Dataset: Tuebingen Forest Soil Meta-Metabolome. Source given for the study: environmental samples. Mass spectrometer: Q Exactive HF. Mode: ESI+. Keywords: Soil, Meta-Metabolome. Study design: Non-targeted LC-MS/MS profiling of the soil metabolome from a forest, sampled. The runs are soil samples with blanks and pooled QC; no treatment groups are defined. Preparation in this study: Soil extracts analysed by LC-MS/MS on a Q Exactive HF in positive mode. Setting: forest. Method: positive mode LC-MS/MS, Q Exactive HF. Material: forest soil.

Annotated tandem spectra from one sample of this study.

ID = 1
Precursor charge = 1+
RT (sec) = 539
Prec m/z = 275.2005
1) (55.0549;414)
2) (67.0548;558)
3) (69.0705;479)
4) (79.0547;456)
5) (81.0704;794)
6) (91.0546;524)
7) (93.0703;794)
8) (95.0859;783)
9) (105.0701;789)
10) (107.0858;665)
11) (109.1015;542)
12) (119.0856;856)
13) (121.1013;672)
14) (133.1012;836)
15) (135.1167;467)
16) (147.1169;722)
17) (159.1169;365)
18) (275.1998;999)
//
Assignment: Fragment formulas: 119.0856 C9H11+, 107.0858 C8H11+, 105.0701 C8H9+, 95.0859 C7H11+, 93.0703 C7H9+, 81.0704 C6H9+. Ion formula C18H27O2+; adduct and structure open. Class: Fatty Acyls. Confidence 1.00.

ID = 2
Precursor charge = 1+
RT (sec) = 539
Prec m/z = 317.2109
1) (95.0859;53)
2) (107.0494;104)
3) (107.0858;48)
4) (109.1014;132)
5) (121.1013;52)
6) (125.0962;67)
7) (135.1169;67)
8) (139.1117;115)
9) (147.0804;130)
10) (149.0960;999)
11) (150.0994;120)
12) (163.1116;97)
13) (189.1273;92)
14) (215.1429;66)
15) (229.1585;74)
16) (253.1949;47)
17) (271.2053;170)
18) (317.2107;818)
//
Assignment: Assigned ions: 271.2053 C19H27O+, 149.0960 C10H13O+, 109.1014 C8H13+. Ion formula C20H29O3+; adduct and structure open. Class: Prenol lipids. Confidence 1.00.

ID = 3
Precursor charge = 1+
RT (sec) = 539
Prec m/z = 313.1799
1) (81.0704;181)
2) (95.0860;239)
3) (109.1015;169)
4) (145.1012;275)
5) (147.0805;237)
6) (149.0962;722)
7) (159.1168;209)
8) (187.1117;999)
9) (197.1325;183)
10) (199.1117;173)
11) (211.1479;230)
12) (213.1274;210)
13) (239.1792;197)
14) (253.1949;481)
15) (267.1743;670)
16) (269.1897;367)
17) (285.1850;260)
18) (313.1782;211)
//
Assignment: Fragment formulas: 269.1897 C19H25O+, 267.1743 C19H23O+, 187.1117 C13H15O+, 149.0962 C10H13O+. Ion formula C20H25O3+; adduct and structure open. Confidence 0.99.

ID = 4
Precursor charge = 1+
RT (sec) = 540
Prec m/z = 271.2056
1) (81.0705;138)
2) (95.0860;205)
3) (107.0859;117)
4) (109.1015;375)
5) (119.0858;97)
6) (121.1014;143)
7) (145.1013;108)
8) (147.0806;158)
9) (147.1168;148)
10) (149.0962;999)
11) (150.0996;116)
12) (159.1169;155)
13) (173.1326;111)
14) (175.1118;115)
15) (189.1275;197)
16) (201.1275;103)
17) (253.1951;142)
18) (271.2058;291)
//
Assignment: Fragments: 149.0962 C10H13O+, 109.1015 C8H13+, 95.0860 C7H11+. Ion formula C19H27O+; adduct and structure open. Confidence 1.00.

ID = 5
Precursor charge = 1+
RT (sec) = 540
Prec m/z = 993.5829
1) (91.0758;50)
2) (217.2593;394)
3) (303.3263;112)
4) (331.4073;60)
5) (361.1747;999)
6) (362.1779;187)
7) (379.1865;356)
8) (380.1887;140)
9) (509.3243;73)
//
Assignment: Not annotated.
